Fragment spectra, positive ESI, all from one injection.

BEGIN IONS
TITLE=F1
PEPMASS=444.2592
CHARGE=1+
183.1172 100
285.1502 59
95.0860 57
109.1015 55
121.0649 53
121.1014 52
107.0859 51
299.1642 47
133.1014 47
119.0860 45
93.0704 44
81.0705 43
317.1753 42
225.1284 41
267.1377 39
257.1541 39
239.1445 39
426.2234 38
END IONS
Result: The ion is C22H38NO8+. (p = 0.98). RT = 10.5 min.
Fragment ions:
  m/z 81.0705 C6H9+
  m/z 93.0704 C7H9+
  m/z 95.0860 C7H11+
  m/z 107.0859 C8H11+
  m/z 109.1015 C8H13+
  m/z 119.0860 C9H11+
  m/z 121.0649 C8H9O+
  m/z 121.1014 C9H13+
  m/z 133.1014 C10H13+
  m/z 183.1172 C14H15+
  m/z 225.1284 C16H17O+
  m/z 239.1445 C17H19O+
  m/z 317.1753 C19H25O4+

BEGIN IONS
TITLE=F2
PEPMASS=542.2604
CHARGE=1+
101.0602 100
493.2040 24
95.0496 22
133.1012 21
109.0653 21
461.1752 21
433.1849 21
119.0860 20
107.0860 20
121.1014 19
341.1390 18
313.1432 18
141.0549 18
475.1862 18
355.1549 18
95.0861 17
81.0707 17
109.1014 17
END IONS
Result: Ion C26H40NO11+, likely [M+NH4]+ of C26H36O11; structure open. (p = 0.91). RT = 9.4 min.
Fragment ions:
  m/z 81.0707 C6H9+
  m/z 95.0496 C6H7O+
  m/z 95.0861 C7H11+
  m/z 101.0602 C5H9O2+
  m/z 107.0860 C8H11+
  m/z 109.0653 C7H9O+
  m/z 109.1014 C8H13+
  m/z 119.0860 C9H11+
  m/z 121.1014 C9H13+
  m/z 133.1012 C10H13+
  m/z 141.0549 C7H9O3+

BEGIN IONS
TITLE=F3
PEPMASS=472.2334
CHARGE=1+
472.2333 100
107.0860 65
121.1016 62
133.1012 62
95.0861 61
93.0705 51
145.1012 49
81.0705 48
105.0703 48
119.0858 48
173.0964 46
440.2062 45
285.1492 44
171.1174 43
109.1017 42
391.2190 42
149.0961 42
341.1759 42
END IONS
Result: Ion formula probably C26H34NO7+. (p = 0.51). RT = 10.1 min.
Fragment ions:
  m/z 81.0705 C6H9+
  m/z 93.0705 C7H9+
  m/z 95.0861 C7H11+
  m/z 105.0703 C8H9+
  m/z 107.0860 C8H11+
  m/z 109.1017 C8H13+
  m/z 119.0858 C9H11+
  m/z 121.1016 C9H13+
  m/z 133.1012 C10H13+
  m/z 145.1012 C11H13+
  m/z 149.0961 C10H13O+
  m/z 171.1174 C13H15+
  m/z 173.0964 C12H13O+
  m/z 285.1492 C18H21O3+
  m/z 341.1759 C21H25O4+
  m/z 472.2333 C26H34NO7+ precursor

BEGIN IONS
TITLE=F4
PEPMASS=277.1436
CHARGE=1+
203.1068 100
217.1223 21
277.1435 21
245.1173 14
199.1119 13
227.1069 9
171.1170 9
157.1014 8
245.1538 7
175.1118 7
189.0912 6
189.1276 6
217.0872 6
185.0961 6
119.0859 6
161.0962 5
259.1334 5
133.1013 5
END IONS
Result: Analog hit: 9-(hydroxymethyl)-3,6-dimethyl-3,3a,4,5,9a,9b-hexahydroazuleno[4,5-b]furan-2,7-dione | CC1=C2C(=O)C=C(CO)C2C2OC(=O)C(C)C2CC1 | [M+H]+ | delta +14.0157 | +CH2. Likely C16H20O4, observed as [M+H]+. The link is tentative. RT = 9.6 min.
Fragment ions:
  m/z 119.0859 C9H11+
  m/z 133.1013 C10H13+
  m/z 157.1014 C12H13+
  m/z 161.0962 C11H13O+
  m/z 171.1170 C13H15+
  m/z 175.1118 C12H15O+
  m/z 185.0961 C13H13O+ (C3H8O3 lost)
  m/z 189.0912 C12H13O2+ (C4H8O2 lost)
  m/z 189.1276 C13H17O+ (C3H4O3 lost)
  m/z 199.1119 C14H15O+ (C2H6O3 lost)
  m/z 203.1068 C13H15O2+ (C3H6O2 lost)
  m/z 217.0872 C13H13O3+ (C3H8O lost)
  m/z 217.1223 C14H17O2+ (C2H4O2 lost)
  m/z 227.1069 C15H15O2+ (CH6O2 lost)
  m/z 245.1173 C15H17O3+ (CH4O lost)
  m/z 259.1334 C16H19O3+ (H2O lost)
  m/z 277.1435 C16H21O4+ precursor

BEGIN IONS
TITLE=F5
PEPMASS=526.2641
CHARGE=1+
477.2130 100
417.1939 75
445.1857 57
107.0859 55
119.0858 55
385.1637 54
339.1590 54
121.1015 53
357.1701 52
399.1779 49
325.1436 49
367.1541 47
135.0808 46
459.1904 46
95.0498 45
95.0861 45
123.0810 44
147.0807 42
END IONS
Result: Ion C26H40NO10+, likely [M+NH4]+ of C26H36O10; structure open. (p = 0.96). RT = 9.6 min.
Fragment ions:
  m/z 95.0498 C6H7O+
  m/z 95.0861 C7H11+
  m/z 107.0859 C8H11+
  m/z 119.0858 C9H11+
  m/z 121.1015 C9H13+
  m/z 123.0810 C8H11O+
  m/z 135.0808 C9H11O+
  m/z 147.0807 C10H11O+
  m/z 477.2130 C25H33O9+ (CH7NO lost)

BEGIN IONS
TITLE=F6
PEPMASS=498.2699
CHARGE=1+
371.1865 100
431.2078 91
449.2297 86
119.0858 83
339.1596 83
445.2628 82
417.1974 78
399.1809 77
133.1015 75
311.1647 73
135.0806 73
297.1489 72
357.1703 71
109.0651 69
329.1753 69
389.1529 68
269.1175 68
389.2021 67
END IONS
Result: The ion is C25H40NO9+. (p = 0.99). RT = 9.7 min.
Fragment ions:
  m/z 109.0651 C7H9O+
  m/z 119.0858 C9H11+
  m/z 133.1015 C10H13+
  m/z 135.0806 C9H11O+
  m/z 269.1175 C17H17O3+
  m/z 371.1865 C22H27O5+
  m/z 399.1809 C23H27O6+ (C2H13NO3 lost)
  m/z 431.2078 C24H31O7+ (CH9NO2 lost)

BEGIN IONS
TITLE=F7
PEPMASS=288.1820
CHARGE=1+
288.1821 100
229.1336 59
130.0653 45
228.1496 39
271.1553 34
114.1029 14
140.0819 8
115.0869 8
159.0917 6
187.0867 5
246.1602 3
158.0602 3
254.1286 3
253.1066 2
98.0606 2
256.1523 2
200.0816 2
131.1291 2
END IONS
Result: Ion C15H22N5O+, likely [M+H]+ of C15H21N5O; structure open. (p = 0.99). RT = 3.9 min.
Fragment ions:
  m/z 114.1029 C5H12N3+
  m/z 115.0869 C5H11N2O+
  m/z 130.0653 C9H8N+
  m/z 140.0819 C6H10N3O+
  m/z 158.0602 C10H8NO+
  m/z 159.0917 C10H11N2+
  m/z 187.0867 C11H11N2O+
  m/z 228.1496 C14H18N3+ (CH4N2O lost)
  m/z 229.1336 C14H17N2O+ (CH5N3 lost)
  m/z 246.1602 C14H20N3O+ (CH2N2 lost)
  m/z 288.1821 C15H22N5O+ precursor
Structure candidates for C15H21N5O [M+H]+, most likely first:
  NC(N)=NCCCCNC(=O)Cc1c[nH]c2ccccc12 0.48
  none of these 0.52

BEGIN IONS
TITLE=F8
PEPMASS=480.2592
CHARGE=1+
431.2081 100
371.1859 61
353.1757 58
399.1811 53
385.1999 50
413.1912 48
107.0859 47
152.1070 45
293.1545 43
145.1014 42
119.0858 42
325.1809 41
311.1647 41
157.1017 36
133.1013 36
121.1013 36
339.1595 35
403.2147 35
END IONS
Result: The ion is C25H38NO8+. (p = 1.00). RT = 9.9 min.
Fragment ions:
  m/z 107.0859 C8H11+
  m/z 119.0858 C9H11+
  m/z 121.1013 C9H13+
  m/z 133.1013 C10H13+
  m/z 145.1014 C11H13+
  m/z 152.1070 C9H14NO+
  m/z 157.1017 C12H13+
  m/z 353.1757 C22H25O4+
  m/z 371.1859 C22H27O5+
  m/z 399.1811 C23H27O6+ (C2H11NO2 lost)
  m/z 431.2081 C24H31O7+ (CH7NO lost)

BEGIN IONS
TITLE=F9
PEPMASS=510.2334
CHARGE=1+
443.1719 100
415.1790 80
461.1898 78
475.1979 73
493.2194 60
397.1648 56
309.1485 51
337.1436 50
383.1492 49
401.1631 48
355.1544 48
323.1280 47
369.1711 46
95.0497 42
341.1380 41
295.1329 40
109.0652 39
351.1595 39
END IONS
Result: The ion is C25H36NO10+. (p = 0.99). RT = 7.1 min.
Fragment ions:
  m/z 95.0497 C6H7O+
  m/z 109.0652 C7H9O+
  m/z 351.1595 C22H23O4+
  m/z 369.1711 C22H25O5+
  m/z 383.1492 C22H23O6+
  m/z 397.1648 C23H25O6+
  m/z 443.1719 C24H27O8+ (CH9NO2 lost)
  m/z 475.1979 C25H31O9+ (H2O + NH3 lost)

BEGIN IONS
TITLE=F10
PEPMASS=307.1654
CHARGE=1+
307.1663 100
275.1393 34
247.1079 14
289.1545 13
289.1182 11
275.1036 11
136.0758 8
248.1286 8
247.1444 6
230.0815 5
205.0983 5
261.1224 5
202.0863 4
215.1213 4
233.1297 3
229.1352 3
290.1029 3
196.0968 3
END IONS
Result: The ion is C16H23N2O4+. (p = 0.99). RT = 3.8 min.
Fragment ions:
  m/z 136.0758 C8H10NO+
  m/z 196.0968 C10H14NO3+
  m/z 202.0863 C12H12NO2+
  m/z 205.0983 C11H13N2O2+
  m/z 229.1352 C14H17N2O+ (C2H6O3 lost)
  m/z 230.0815 C13H12NO3+ (C3H11NO lost)
  m/z 233.1297 C13H17N2O2+ (C3H6O2 lost)
  m/z 247.1079 C13H15N2O3+ (C3H8O lost)
  m/z 247.1444 C14H19N2O2+ (C2H4O2 lost)
  m/z 248.1286 C14H18NO3+ (C2H5NO lost)
  m/z 275.1393 C15H19N2O3+ (CH4O lost)
  m/z 307.1663 C16H23N2O4+ precursor

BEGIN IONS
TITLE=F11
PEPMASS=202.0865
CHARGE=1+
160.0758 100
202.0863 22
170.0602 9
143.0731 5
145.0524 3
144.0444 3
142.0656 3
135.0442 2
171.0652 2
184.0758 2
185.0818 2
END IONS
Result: The ion is C12H12NO2+. (p = 0.99). RT = 4.0 min.
Fragment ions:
  m/z 160.0758 C10H10NO+ (C2H2O lost)
  m/z 170.0602 C11H8NO+ (CH4O lost)
  m/z 202.0863 C12H12NO2+ precursor

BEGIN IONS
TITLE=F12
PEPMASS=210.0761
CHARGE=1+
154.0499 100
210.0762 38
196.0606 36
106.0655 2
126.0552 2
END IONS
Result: The ion is C10H12NO4+. (p = 1.00). RT = 5.7 min.
Fragment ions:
  m/z 154.0499 C7H8NO3+ (C3H4O lost)
  m/z 196.0606 C9H10NO4+ (CH2 lost)
  m/z 210.0762 C10H12NO4+ precursor

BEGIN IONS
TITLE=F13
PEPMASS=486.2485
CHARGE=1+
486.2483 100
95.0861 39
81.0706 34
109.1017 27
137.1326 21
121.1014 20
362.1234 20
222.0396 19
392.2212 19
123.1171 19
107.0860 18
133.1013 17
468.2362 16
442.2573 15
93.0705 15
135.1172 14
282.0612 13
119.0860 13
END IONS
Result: Formula C27H35NO7 ([M+H]+), rings plus double bonds: 11. No structure assigned. RT = 10.6 min.
Fragment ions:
  m/z 81.0706 C6H9+
  m/z 93.0705 C7H9+
  m/z 95.0861 C7H11+
  m/z 107.0860 C8H11+
  m/z 109.1017 C8H13+
  m/z 119.0860 C9H11+
  m/z 121.1014 C9H13+
  m/z 123.1171 C9H15+
  m/z 133.1013 C10H13+
  m/z 135.1172 C10H15+
  m/z 137.1326 C10H17+
  m/z 222.0396 C10H8NO5+
  m/z 282.0612 C12H12NO7+
  m/z 392.2212 C22H32O6+•
  m/z 486.2483 C27H36NO7+ precursor

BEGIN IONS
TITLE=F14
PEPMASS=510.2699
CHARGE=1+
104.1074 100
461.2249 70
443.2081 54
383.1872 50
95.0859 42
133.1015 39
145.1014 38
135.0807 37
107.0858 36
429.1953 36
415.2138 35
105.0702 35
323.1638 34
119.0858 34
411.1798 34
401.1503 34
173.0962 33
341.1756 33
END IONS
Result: The ion is C26H40NO9+. (p = 0.99). RT = 9.7 min.
Fragment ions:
  m/z 95.0859 C7H11+
  m/z 105.0702 C8H9+
  m/z 107.0858 C8H11+
  m/z 119.0858 C9H11+
  m/z 133.1015 C10H13+
  m/z 135.0807 C9H11O+
  m/z 145.1014 C11H13+
  m/z 173.0962 C12H13O+
  m/z 383.1872 C23H27O5+
  m/z 415.2138 C24H31O6+ (C2H9NO3 lost)
  m/z 443.2081 C25H31O7+ (CH9NO2 lost)

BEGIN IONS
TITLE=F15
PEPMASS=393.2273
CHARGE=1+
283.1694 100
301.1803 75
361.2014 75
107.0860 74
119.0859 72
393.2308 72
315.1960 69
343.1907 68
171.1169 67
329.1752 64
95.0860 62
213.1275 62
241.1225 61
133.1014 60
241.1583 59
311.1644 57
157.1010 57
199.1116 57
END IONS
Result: The ion is C22H33O6+. (p = 1.00). RT = 10.2 min.
Fragment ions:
  m/z 95.0860 C7H11+
  m/z 107.0860 C8H11+
  m/z 119.0859 C9H11+
  m/z 133.1014 C10H13+
  m/z 157.1010 C12H13+
  m/z 171.1169 C13H15+
  m/z 199.1116 C14H15O+
  m/z 213.1275 C15H17O+
  m/z 283.1694 C19H23O2+
  m/z 301.1803 C19H25O3+ (C3H8O3 lost)
  m/z 311.1644 C20H23O3+ (C2H10O3 lost)
  m/z 315.1960 C20H27O3+ (C2H6O3 lost)
  m/z 329.1752 C20H25O4+ (C2H8O2 lost)
  m/z 343.1907 C21H27O4+ (CH6O2 lost)
  m/z 361.2014 C21H29O5+ (CH4O lost)
  m/z 393.2308 C22H33O6+ precursor

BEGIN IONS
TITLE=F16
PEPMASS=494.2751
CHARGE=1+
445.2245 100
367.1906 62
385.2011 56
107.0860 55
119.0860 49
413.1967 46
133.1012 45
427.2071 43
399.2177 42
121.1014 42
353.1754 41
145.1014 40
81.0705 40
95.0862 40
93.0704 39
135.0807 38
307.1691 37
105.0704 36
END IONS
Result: Ion C26H40NO8+, likely [M+NH4]+ of C26H36O8; structure open. (p = 0.96). RT = 10.1 min.
Fragment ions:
  m/z 81.0705 C6H9+
  m/z 93.0704 C7H9+
  m/z 95.0862 C7H11+
  m/z 105.0704 C8H9+
  m/z 107.0860 C8H11+
  m/z 119.0860 C9H11+
  m/z 121.1014 C9H13+
  m/z 133.1012 C10H13+
  m/z 135.0807 C9H11O+
  m/z 145.1014 C11H13+
  m/z 367.1906 C23H27O4+
  m/z 399.2177 C24H31O5+ (C2H9NO3 lost)
  m/z 413.1967 C24H29O6+ (C2H11NO2 lost)
  m/z 445.2245 C25H33O7+ (CH7NO lost)

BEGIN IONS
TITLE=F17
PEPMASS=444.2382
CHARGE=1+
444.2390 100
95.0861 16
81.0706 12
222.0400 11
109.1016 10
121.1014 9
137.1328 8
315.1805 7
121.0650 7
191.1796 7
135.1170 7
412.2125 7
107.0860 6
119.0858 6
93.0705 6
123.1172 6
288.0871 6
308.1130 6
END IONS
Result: Ion formula probably C25H34NO6+. (p = 0.81). RT = 10.4 min.
Fragment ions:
  m/z 81.0706 C6H9+
  m/z 93.0705 C7H9+
  m/z 95.0861 C7H11+
  m/z 107.0860 C8H11+
  m/z 109.1016 C8H13+
  m/z 119.0858 C9H11+
  m/z 121.0650 C8H9O+
  m/z 121.1014 C9H13+
  m/z 123.1172 C9H15+
  m/z 135.1170 C10H15+
  m/z 137.1328 C10H17+
  m/z 191.1796 C14H23+
  m/z 222.0400 C10H8NO5+
  m/z 288.0871 C15H14NO5+
  m/z 308.1130 C15H18NO6+
  m/z 315.1805 C16H27O6+
  m/z 412.2125 C24H30NO5+ (CH4O lost)
  m/z 444.2390 C25H34NO6+ precursor

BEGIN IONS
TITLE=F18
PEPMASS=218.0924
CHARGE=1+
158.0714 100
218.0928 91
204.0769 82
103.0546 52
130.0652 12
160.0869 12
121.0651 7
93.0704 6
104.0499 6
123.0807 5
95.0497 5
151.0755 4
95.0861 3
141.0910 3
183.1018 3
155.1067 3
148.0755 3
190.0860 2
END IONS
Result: Ion C11H12N3O2+, likely [M+H]+ of C11H11N3O2; structure open. (p = 0.96). RT = 6.0 min.
Fragment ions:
  m/z 93.0704 C7H9+
  m/z 95.0497 C6H7O+
  m/z 103.0546 C8H7+
  m/z 104.0499 C7H6N+
  m/z 121.0651 C8H9O+ (C3H3N3O lost)
  m/z 123.0807 C8H11O+ (C3HN3O lost)
  m/z 130.0652 C9H8N+ (C2H4N2O2 lost)
  m/z 158.0714 C9H8N3+ (C2H4O2 lost)
  m/z 160.0869 C9H10N3+ (C2H2O2 lost)
  m/z 204.0769 C10H10N3O2+ (CH2 lost)
  m/z 218.0928 C11H12N3O2+ precursor
Structure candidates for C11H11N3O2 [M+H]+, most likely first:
  COC(=O)c1nnc2cc(C)c(C)cc2n1 (in silico) 0.14
  none of these 0.86

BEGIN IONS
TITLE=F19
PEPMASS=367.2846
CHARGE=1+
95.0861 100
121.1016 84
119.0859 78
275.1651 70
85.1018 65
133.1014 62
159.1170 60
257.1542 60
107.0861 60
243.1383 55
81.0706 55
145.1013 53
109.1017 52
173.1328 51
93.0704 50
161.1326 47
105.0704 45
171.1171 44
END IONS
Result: Ion C22H39O4+, likely [M+H]+ of C22H38O4; structure open. (p = 0.94). RT = 10.2 min.
Fragment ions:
  m/z 81.0706 C6H9+
  m/z 85.1018 C6H13+
  m/z 93.0704 C7H9+
  m/z 95.0861 C7H11+
  m/z 105.0704 C8H9+
  m/z 107.0861 C8H11+
  m/z 109.1017 C8H13+
  m/z 119.0859 C9H11+
  m/z 121.1016 C9H13+
  m/z 133.1014 C10H13+
  m/z 145.1013 C11H13+
  m/z 159.1170 C12H15+
  m/z 161.1326 C12H17+
  m/z 171.1171 C13H15+
  m/z 173.1328 C13H17+

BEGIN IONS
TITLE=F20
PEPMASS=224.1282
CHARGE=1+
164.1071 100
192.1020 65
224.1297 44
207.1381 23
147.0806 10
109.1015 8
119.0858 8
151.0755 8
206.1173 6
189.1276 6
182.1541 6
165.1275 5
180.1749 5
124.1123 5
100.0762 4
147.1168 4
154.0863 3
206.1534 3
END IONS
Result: The ion is C12H18NO3+. (p = 1.00). RT = 7.1 min.
Fragment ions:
  m/z 100.0762 C5H10NO+
  m/z 109.1015 C8H13+
  m/z 119.0858 C9H11+
  m/z 124.1123 C8H14N+
  m/z 147.0806 C10H11O+ (C2H7NO2 lost)
  m/z 151.0755 C9H11O2+ (C3H7NO lost)
  m/z 164.1071 C10H14NO+ (C2H4O2 lost)
  m/z 165.1275 C11H17O+ (CHNO2 lost)
  m/z 192.1020 C11H14NO2+ (CH4O lost)
  m/z 224.1297 C12H18NO3+ precursor

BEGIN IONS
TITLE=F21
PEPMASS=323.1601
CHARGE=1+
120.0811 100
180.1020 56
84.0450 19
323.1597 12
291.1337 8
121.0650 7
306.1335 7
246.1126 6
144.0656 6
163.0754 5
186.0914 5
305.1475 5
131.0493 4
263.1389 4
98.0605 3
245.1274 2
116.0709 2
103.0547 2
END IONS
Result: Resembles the [M+H]+ spectrum of 3-hydroxypentanoyl phenylalanine (CCC(O)CC(=O)NC(Cc1ccccc1)C(=O)O, m/z 266.1387); the precursor differs by +C2H3NO. That gives C16H22N2O5 ([M+H]+). Treat the relationship as a lead only. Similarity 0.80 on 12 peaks. RT = 4.6 min.
Fragment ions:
  m/z 103.0547 C8H7+
  m/z 116.0709 C5H10NO2+
  m/z 120.0811 C8H10N+
  m/z 121.0650 C8H9O+
  m/z 131.0493 C9H7O+
  m/z 144.0656 C6H10NO3+
  m/z 163.0754 C10H11O2+
  m/z 180.1020 C10H14NO2+
  m/z 323.1597 C16H23N2O5+ precursor

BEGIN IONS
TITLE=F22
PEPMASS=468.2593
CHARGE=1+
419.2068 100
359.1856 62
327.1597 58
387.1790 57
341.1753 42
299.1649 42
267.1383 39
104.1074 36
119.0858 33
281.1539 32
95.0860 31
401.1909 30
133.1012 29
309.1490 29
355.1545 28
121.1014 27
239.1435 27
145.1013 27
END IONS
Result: The ion is C24H38NO8+. (p = 1.00). RT = 10.1 min.
Fragment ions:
  m/z 95.0860 C7H11+
  m/z 119.0858 C9H11+
  m/z 121.1014 C9H13+
  m/z 133.1012 C10H13+
  m/z 145.1013 C11H13+
  m/z 239.1435 C17H19O+
  m/z 341.1753 C21H25O4+
  m/z 355.1545 C21H23O5+
  m/z 359.1856 C21H27O5+
  m/z 419.2068 C23H31O7+ (CH7NO lost)

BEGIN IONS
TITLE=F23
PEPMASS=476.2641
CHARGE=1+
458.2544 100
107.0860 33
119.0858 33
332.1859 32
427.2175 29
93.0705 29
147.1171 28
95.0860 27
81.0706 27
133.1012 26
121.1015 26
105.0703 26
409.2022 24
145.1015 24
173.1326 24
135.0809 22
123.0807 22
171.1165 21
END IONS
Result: The ion is C26H38NO7+. (p = 0.94). RT = 9.8 min.
Fragment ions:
  m/z 81.0706 C6H9+
  m/z 93.0705 C7H9+
  m/z 95.0860 C7H11+
  m/z 105.0703 C8H9+
  m/z 107.0860 C8H11+
  m/z 119.0858 C9H11+
  m/z 121.1015 C9H13+
  m/z 123.0807 C8H11O+
  m/z 133.1012 C10H13+
  m/z 135.0809 C9H11O+
  m/z 145.1015 C11H13+
  m/z 147.1171 C11H15+
  m/z 171.1165 C13H15+
  m/z 173.1326 C13H17+
  m/z 332.1859 C19H26NO4+
  m/z 409.2022 C25H29O5+ (CH9NO2 lost)
  m/z 458.2544 C26H36NO6+ (H2O lost)

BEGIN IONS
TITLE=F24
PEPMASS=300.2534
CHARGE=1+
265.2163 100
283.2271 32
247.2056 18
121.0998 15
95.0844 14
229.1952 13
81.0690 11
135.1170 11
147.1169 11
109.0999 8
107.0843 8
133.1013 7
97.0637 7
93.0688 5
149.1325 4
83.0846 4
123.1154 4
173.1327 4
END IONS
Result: Ion C17H34NO3+, likely [M+NH4]+ of C17H30O3; structure open. (p = 0.99). RT = 10.3 min.
Fragment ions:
  m/z 133.1013 C10H13+
  m/z 135.1170 C10H15+
  m/z 147.1169 C11H15+
  m/z 149.1325 C11H17+
  m/z 229.1952 C17H25+ (H9NO3 lost)
  m/z 247.2056 C17H27O+ (2 H2O + NH3 lost)
  m/z 265.2163 C17H29O2+ (H2O + NH3 lost)
  m/z 283.2271 C17H31O3+ (NH3 lost)

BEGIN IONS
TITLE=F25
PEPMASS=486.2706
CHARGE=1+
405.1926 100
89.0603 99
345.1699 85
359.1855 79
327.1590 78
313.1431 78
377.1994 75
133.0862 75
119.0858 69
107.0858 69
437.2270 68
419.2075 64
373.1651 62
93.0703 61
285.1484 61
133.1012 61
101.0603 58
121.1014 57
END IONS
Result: The ion is C24H40NO9+. This ion alone may not settle the call. (p = 0.93). RT = 9.9 min.
Fragment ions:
  m/z 89.0603 C4H9O2+
  m/z 93.0703 C7H9+
  m/z 101.0603 C5H9O2+
  m/z 107.0858 C8H11+
  m/z 119.0858 C9H11+
  m/z 121.1014 C9H13+
  m/z 133.0862 C6H13O3+
  m/z 133.1012 C10H13+
  m/z 359.1855 C21H27O5+
  m/z 373.1651 C21H25O6+
  m/z 405.1926 C22H29O7+ (C2H11NO2 lost)
  m/z 419.2075 C23H31O7+ (CH9NO2 lost)

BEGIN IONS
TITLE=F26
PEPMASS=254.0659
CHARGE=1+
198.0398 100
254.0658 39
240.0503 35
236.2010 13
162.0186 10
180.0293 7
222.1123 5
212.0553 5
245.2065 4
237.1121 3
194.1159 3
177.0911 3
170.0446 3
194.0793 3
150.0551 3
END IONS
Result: Ion C11H12NO6+, likely [M+H]+ of C11H11NO6; structure open. Likely class: Pyridines and derivatives. (p = 0.95). RT = 6.2 min.
Fragment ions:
  m/z 180.0293 C8H6NO4+ (C3H6O2 lost)
  m/z 198.0398 C8H8NO5+ (C3H4O lost)
  m/z 212.0553 C9H10NO5+ (C2H2O lost)
  m/z 240.0503 C10H10NO6+ (CH2 lost)
  m/z 254.0658 C11H12NO6+ precursor
Structure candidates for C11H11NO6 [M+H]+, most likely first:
  trimethyl pyridine-2,4,6-tricarboxylate, COC(=O)c1cc(C(=O)OC)nc(C(=O)OC)c1 0.42
  2-[2,6-bis(methoxycarbonyl)-4-pyridinyl]acetic acid, COC(=O)c1cc(CC(=O)O)cc(C(=O)OC)n1 0.04
  dimethyl 4-acetyloxypyridine-2,6-dicarboxylate, COC(=O)c1cc(OC(C)=O)cc(C(=O)OC)n1 0.04
  none of these 0.50

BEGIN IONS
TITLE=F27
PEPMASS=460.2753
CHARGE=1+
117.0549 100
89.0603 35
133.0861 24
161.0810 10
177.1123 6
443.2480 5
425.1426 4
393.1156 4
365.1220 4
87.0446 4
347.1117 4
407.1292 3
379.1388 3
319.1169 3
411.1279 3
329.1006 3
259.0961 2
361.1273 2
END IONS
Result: Ion C19H42NO11+, likely [M+NH4]+ of C19H38O11; structure open. (p = 0.99). RT = 4.6 min.
Fragment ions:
  m/z 89.0603 C4H9O2+
  m/z 117.0549 C5H9O3+
  m/z 133.0861 C6H13O3+
  m/z 161.0810 C7H13O4+
  m/z 177.1123 C8H17O4+
Structure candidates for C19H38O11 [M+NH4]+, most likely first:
  COC(=O)COCCOCCOCCOCCOCCOCCOCCOCCO 0.23
  O=C(O)CCOCCOCCOCCOCCOCCOCCOCCOCCO 0.07
  none of these 0.70

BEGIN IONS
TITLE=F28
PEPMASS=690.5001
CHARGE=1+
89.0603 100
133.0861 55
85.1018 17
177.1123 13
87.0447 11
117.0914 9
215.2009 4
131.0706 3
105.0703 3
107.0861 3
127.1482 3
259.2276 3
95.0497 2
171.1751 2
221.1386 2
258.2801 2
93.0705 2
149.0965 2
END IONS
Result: Ion C33H72NO13+, likely [M+NH4]+ of C33H68O13; structure open. Likely class: Organooxygen compounds. (p = 0.95). RT = 10.0 min.
Fragment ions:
  m/z 85.1018 C6H13+
  m/z 87.0447 C4H7O2+
  m/z 89.0603 C4H9O2+
  m/z 117.0914 C6H13O2+
  m/z 133.0861 C6H13O3+
  m/z 177.1123 C8H17O4+
  m/z 215.2009 C13H27O2+
Structure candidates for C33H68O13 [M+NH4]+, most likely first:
  CCCCCCCCCOCCOCCOCCOCCOCCOCCOCCOCCOCCOCCOCCOCCO 0.49
  none of these 0.51

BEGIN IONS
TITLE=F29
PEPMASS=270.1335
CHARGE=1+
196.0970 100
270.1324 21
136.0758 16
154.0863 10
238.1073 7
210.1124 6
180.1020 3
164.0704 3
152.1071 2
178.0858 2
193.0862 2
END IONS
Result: The ion is C13H20NO5+. (p = 1.00). RT = 5.2 min.
Fragment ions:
  m/z 136.0758 C8H10NO+
  m/z 154.0863 C8H12NO2+
  m/z 196.0970 C10H14NO3+ (C3H6O2 lost)
  m/z 210.1124 C11H16NO3+ (C2H4O2 lost)
  m/z 238.1073 C12H16NO4+ (CH4O lost)
  m/z 270.1324 C13H20NO5+ precursor

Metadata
Source given for the study: environmental samples
Mass spectrometer: Q Exactive
Preparation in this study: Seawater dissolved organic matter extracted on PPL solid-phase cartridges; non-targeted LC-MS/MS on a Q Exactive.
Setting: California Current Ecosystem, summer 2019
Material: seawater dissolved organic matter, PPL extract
Extract: PPL solid-phase extraction
Project: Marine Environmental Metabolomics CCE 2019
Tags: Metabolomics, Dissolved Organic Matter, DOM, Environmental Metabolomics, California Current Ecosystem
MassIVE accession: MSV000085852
